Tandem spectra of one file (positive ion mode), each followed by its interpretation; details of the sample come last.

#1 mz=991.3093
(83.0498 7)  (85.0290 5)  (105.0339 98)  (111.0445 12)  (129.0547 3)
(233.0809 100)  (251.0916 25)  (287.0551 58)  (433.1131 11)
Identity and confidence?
Ion formula C46H55O24+; adduct and structure open. RT = 4.6 min.
Peak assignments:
  83.0498 C5H7O+
  85.0290 C4H5O2+
  105.0339 C7H5O+
  111.0445 C6H7O2+
  233.0809 C13H13O4+
  251.0916 C13H15O5+
  287.0551 C15H11O6+
  433.1131 C21H21O10+

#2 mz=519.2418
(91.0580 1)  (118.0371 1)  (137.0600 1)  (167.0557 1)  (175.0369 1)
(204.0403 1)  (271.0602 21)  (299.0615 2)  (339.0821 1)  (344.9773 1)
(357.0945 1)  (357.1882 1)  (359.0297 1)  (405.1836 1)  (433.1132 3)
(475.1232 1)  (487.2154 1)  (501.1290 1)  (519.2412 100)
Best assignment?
Unassigned. RT = 4.6 min

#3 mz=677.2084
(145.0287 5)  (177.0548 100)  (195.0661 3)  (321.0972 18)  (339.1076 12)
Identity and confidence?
helonioside A, COc1cc(C=CC(=O)OCC2OC(CO)(OC3OC(CO)C(O)C(O)C3O)C(OC(=O)C=Cc3ccc(O)c(OC)c3)C2O)ccc1O or a close isomer (C32H38O17, [M+H-H2O]+). RT = 4.7 min.
Peak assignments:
  145.0287 C9H5O2+
  177.0548 C10H9O3+
  321.0972 C16H17O7+
  339.1076 C16H19O8+

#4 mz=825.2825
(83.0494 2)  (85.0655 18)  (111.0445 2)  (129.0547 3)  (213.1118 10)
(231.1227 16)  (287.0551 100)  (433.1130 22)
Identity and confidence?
Ion formula C38H49O20+; adduct and structure open. RT = 4.7 min.
Peak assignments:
  85.0655 C5H9O+
  213.1118 C11H17O4+
  231.1227 C11H19O5+
  287.0551 C15H11O6+
  433.1130 C21H21O10+

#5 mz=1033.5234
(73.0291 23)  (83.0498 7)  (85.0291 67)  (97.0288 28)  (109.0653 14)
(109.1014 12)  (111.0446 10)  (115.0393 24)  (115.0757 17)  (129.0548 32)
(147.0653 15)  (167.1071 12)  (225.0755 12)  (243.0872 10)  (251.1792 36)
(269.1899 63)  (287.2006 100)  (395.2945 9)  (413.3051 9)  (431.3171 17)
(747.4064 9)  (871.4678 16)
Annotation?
Ion formula C50H81O22+; adduct and structure open. RT = 4.7 min.
Peak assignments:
  73.0291 C3H5O2+
  83.0498 C5H7O+
  85.0291 C4H5O2+
  97.0288 C5H5O2+
  109.0653 C7H9O+
  109.1014 C8H13+
  111.0446 C6H7O2+
  115.0393 C5H7O3+
  115.0757 C6H11O2+
  129.0548 C6H9O3+
  147.0653 C6H11O4+
  167.1071 C10H15O2+
  225.0755 C11H13O5+
  243.0872 C11H15O6+
  251.1792 C19H23+
  269.1899 C19H25O+
  287.2006 C19H27O2+
  395.2945 C27H39O2+
  413.3051 C27H41O3+
  431.3171 C27H43O4+
  871.4678 C44H71O17+ (C6H10O5 lost)

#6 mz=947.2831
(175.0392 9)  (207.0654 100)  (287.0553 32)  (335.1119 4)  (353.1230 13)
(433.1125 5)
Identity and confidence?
Ion formula C44H51O23+; adduct and structure open. Likely class: Flavonoids. RT = 4.7 min.
Peak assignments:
  175.0392 C10H7O3+
  207.0654 C11H11O4+
  287.0553 C15H11O6+
  353.1230 C17H21O8+
  433.1125 C21H21O10+

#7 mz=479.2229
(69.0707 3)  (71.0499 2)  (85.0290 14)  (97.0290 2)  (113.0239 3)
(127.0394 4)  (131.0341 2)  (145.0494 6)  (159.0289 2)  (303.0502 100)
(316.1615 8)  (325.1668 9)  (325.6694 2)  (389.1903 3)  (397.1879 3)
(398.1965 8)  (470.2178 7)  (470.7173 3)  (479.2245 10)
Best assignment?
Unassigned. RT = 4.7 min

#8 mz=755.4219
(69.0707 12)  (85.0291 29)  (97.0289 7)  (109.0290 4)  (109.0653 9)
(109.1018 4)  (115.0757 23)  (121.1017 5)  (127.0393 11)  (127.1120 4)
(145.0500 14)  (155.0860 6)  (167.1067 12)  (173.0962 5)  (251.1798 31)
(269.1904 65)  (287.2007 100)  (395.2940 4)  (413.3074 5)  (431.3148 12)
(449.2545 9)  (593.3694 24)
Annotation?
Ion formula C39H63O14+; adduct and structure open. RT = 4.8 min.
Peak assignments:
  69.0707 C5H9+
  85.0291 C4H5O2+
  97.0289 C5H5O2+
  109.0290 C6H5O2+
  109.0653 C7H9O+
  109.1018 C8H13+
  115.0757 C6H11O2+
  121.1017 C9H13+
  127.0393 C6H7O3+
  145.0500 C6H9O4+
  155.0860 C12H11+
  167.1067 C10H15O2+
  173.0962 C12H13O+
  251.1798 C19H23+
  269.1904 C19H25O+
  287.2007 C19H27O2+
  395.2940 C27H39O2+
  413.3074 C27H41O3+
  431.3148 C27H43O4+
  449.2545 C25H37O7+
  593.3694 C33H53O9+ (C6H10O5 lost)

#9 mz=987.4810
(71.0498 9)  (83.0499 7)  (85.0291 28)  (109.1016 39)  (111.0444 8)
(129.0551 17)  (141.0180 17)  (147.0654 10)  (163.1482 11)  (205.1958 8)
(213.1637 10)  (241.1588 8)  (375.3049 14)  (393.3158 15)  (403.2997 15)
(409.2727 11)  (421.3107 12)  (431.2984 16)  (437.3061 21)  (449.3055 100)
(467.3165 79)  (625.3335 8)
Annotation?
Ion C48H75O21+, likely [M+H]+ of C48H74O21; structure open. RT = 4.8 min.
Peak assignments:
  71.0498 C4H7O+
  83.0499 C5H7O+
  85.0291 C4H5O2+
  109.1016 C8H13+
  111.0444 C6H7O2+
  129.0551 C6H9O3+
  141.0180 C6H5O4+
  147.0654 C6H11O4+
  163.1482 C12H19+
  205.1958 C15H25+
  213.1637 C16H21+
  241.1588 C17H21O+
  375.3049 C28H39+
  393.3158 C28H41O+
  403.2997 C29H39O+
  409.2727 C27H37O3+
  421.3107 C29H41O2+
  437.3061 C29H41O3+
  449.3055 C30H41O3+
  467.3165 C30H43O4+

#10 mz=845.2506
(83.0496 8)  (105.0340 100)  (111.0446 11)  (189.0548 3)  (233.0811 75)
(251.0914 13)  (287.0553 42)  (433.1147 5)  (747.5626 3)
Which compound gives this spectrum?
Ion formula C40H45O20+; adduct and structure open. RT = 4.8 min.
Peak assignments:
  83.0496 C5H7O+
  105.0340 C7H5O+
  111.0446 C6H7O2+
  233.0811 C13H13O4+
  251.0914 C13H15O5+
  287.0553 C15H11O6+
  433.1147 C21H21O10+

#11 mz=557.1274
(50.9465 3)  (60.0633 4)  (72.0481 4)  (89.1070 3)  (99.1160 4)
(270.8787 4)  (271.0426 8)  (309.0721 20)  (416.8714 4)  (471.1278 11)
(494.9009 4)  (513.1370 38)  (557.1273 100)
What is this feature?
Ion C25H26NaO13+, likely [M+Na]+ of C25H26O13; structure open. RT = 4.9 min.
Peak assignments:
  99.1160 C7H15+
  271.0426 C9H12NaO8+
  309.0721 C16H14NaO5+
  471.1278 C22H24NaO10+ (C3H2O3 lost)
  513.1370 C24H26NaO11+ (CO2 lost)
  557.1273 C25H26NaO13+ (precursor)

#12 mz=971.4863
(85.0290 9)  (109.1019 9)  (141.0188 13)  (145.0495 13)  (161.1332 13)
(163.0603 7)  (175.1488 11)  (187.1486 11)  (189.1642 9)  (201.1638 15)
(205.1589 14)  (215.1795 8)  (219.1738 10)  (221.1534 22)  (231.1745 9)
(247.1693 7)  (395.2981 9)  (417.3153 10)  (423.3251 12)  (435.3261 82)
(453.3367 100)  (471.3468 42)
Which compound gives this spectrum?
Ion formula C48H75O20+; adduct and structure open. RT = 4.9 min.
Peak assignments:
  85.0290 C4H5O2+
  109.1019 C8H13+
  141.0188 C6H5O4+
  145.0495 C6H9O4+
  161.1332 C12H17+
  163.0603 C6H11O5+
  175.1488 C13H19+
  187.1486 C14H19+
  189.1642 C14H21+
  201.1638 C15H21+
  205.1589 C14H21O+
  215.1795 C16H23+
  219.1738 C15H23O+
  221.1534 C14H21O2+
  231.1745 C16H23O+
  247.1693 C16H23O2+
  417.3153 C30H41O+
  423.3251 C29H43O2+
  435.3261 C30H43O2+
  453.3367 C30H45O3+
  471.3468 C30H47O4+

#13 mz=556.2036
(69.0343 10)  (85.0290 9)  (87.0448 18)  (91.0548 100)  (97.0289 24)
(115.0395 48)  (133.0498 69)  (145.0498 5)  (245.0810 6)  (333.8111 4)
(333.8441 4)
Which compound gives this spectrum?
Ion C25H34NO13+, likely [M+NH4]+ of C25H30O13; structure open. RT = 4.9 min.
Peak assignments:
  69.0343 C4H5O+
  85.0290 C4H5O2+
  87.0448 C4H7O2+
  91.0548 C7H7+
  97.0289 C5H5O2+
  115.0395 C5H7O3+
  133.0498 C5H9O4+
  145.0498 C6H9O4+
  245.0810 C14H13O4+
Structure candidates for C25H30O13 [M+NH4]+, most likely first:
  O=C(OCc1ccccc1)c1c(O)cccc1OC1OC(COC2OCC(O)(CO)C2O)C(O)C(O)C1O: 7%
  O=C(OCc1ccccc1)c1c(O)cccc1OC1OC(CO)C(O)C(O)C1OC1OCC(O)(CO)C1O: 4%
  something else: 89%

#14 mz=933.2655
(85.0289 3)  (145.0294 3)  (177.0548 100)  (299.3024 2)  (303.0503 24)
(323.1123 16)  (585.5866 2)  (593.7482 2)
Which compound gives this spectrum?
Ion formula C43H49O23+; adduct and structure open. RT = 4.9 min.
Peak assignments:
  177.0548 C10H9O3+
  303.0503 C15H11O7+
  323.1123 C16H19O7+

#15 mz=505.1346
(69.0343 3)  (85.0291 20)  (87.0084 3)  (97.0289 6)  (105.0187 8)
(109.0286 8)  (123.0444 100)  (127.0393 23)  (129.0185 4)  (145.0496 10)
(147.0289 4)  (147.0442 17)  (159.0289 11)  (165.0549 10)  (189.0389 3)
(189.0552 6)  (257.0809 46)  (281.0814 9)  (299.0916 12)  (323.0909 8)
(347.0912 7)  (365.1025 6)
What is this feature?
Ion C24H25O12+, likely [M+H]+ of C24H24O12; structure open. RT = 5.0 min.
Peak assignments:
  85.0291 C4H5O2+
  97.0289 C5H5O2+
  105.0187 C3H5O4+
  109.0286 C6H5O2+
  123.0444 C7H7O2+
  127.0393 C6H7O3+
  129.0185 C5H5O4+
  145.0496 C6H9O4+
  147.0289 C5H7O5+
  147.0442 C9H7O2+
  159.0289 C6H7O5+
  165.0549 C9H9O3+
  189.0552 C11H9O3+
  257.0809 C15H13O4+
  281.0814 C17H13O4+
  299.0916 C17H15O5+
  323.0909 C19H15O5+ (C5H10O7 lost)
  347.0912 C21H15O5+ (C3H10O7 lost)
  365.1025 C21H17O6+ (C3H8O6 lost)

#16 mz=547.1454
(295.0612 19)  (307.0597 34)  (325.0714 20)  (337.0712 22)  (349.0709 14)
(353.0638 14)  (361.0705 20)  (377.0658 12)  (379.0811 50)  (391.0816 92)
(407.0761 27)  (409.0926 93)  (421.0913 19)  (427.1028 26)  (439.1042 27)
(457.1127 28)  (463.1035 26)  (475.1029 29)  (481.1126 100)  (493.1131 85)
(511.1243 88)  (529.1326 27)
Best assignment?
Ion C26H27O13+, likely [M+H]+ of C26H26O13; structure open. RT = 5.0 min.
Peak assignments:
  295.0612 C17H11O5+
  307.0597 C18H11O5+
  325.0714 C18H13O6+
  337.0712 C19H13O6+
  349.0709 C20H13O6+ (C6H14O7 lost)
  379.0811 C21H15O7+ (C5H12O6 lost)
  409.0926 C22H17O8+ (C4H10O5 lost)
  421.0913 C23H17O8+ (C3H10O5 lost)
  427.1028 C22H19O9+ (C4H8O4 lost)
  439.1042 C23H19O9+ (C3H8O4 lost)
  457.1127 C23H21O10+ (C3H6O3 lost)
  463.1035 C25H19O9+ (CH8O4 lost)
  475.1029 C26H19O9+ (H8O4 lost)
  481.1126 C25H21O10+ (CH6O3 lost)
  493.1131 C26H21O10+ (3 H2O lost)
  511.1243 C26H23O11+ (2 H2O lost)
  529.1326 C26H25O12+ (H2O lost)
Structure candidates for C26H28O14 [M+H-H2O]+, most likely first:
  Schaftoside, O=c1cc(-c2ccc(O)cc2)oc2c(C3OCC(O)C(O)C3O)c(O)c(C3OC(CO)C(O)C(O)C3O)c(O)c12: 9%
  Isoschaftoside, O=c1cc(-c2ccc(O)cc2)oc2c(C3OC(CO)C(O)C(O)C3O)c(O)c(C3OCC(O)C(O)C3O)c(O)c12: 4%
  something else: 87%

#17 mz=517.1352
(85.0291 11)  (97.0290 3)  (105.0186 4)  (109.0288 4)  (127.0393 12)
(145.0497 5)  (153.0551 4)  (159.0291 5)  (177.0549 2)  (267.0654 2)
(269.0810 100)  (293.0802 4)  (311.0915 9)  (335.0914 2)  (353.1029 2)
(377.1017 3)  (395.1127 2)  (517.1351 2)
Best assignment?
Ion formula C25H25O12+; adduct and structure open. RT = 5.1 min.
Peak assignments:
  85.0291 C4H5O2+
  109.0288 C6H5O2+
  127.0393 C6H7O3+
  145.0497 C6H9O4+
  153.0551 C8H9O3+
  159.0291 C6H7O5+
  269.0810 C16H13O4+
  293.0802 C18H13O4+
  311.0915 C18H15O5+
  517.1351 C25H25O12+ (precursor)

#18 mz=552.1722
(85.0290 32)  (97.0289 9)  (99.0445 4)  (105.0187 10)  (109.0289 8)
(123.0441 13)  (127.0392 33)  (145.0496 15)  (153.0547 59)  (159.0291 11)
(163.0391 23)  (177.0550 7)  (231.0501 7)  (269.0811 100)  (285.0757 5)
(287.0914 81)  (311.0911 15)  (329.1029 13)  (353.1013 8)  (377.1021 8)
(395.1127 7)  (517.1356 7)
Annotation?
Ion C25H30NO13+, likely [M+NH4]+ of C25H26O13; structure open. RT = 5.1 min.
Peak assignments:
  85.0290 C4H5O2+
  97.0289 C5H5O2+
  105.0187 C3H5O4+
  109.0289 C6H5O2+
  123.0441 C7H7O2+
  127.0392 C6H7O3+
  145.0496 C6H9O4+
  153.0547 C8H9O3+
  159.0291 C6H7O5+
  163.0391 C9H7O3+
  177.0550 C10H9O3+
  231.0501 C9H11O7+
  269.0811 C16H13O4+
  285.0757 C16H13O5+
  287.0914 C16H15O5+
  311.0911 C18H15O5+
  329.1029 C18H17O6+
  353.1013 C20H17O6+ (C5H13NO7 lost)
  377.1021 C22H17O6+ (C3H13NO7 lost)
  395.1127 C22H19O7+ (C3H11NO6 lost)
  517.1356 C25H25O12+ (H2O + NH3 lost)

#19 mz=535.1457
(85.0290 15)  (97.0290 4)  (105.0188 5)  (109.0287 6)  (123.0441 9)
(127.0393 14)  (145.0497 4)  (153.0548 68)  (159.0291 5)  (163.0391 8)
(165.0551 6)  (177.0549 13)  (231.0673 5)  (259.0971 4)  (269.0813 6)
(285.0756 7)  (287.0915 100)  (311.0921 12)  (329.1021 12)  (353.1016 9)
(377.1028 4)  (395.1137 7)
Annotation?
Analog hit: Maackiain-3-O-glucosyl-6''-O-malonate | O=C(O)CC(=O)OCC1OC(Oc2ccc3c(c2)OCC2c4cc5c(cc4OC32)OCO5)C(O)C(O)C1O | [M+H]+ | delta +2.0157 | +H2. Ion C25H27O13+, neutral C25H26O13. Treat the relationship as a lead only. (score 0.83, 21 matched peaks). RT = 5.1 min.
Peak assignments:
  85.0290 C4H5O2+
  105.0188 C3H5O4+
  123.0441 C7H7O2+
  127.0393 C6H7O3+
  145.0497 C6H9O4+
  153.0548 C8H9O3+
  159.0291 C6H7O5+
  163.0391 C9H7O3+
  165.0551 C9H9O3+
  177.0549 C10H9O3+
  285.0756 C16H13O5+
  287.0915 C16H15O5+
  311.0921 C18H15O5+
  329.1021 C18H17O6+
  353.1016 C20H17O6+ (C5H10O7 lost)
  395.1137 C22H19O7+ (C3H8O6 lost)

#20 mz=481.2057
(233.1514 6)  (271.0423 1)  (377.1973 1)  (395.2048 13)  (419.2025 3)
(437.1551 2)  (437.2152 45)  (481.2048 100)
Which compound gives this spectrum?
Ion C22H34NaO10+, likely [M+Na]+ of C22H34O10; structure open. RT = 5.1 min.
Peak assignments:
  233.1514 C13H22NaO2+
  395.2048 C19H32NaO7+ (C3H2O3 lost)
  419.2025 C21H32NaO7+ (CH2O3 lost)
  437.2152 C21H34NaO8+ (CO2 lost)
  481.2048 C22H34NaO10+ (precursor)
Structure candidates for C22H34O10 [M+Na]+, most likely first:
  CC1=CC(=O)CC(C)(C)C1CCC(C)OC1OC(COC(=O)CC(=O)O)C(O)C(O)C1O: 35%
  something else: 65%

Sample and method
Organism or sample type: Melilotus officinalis
MS platform: Orbitrap Fusion
Material: stem
Setting: botanical garden, adult live plants
Data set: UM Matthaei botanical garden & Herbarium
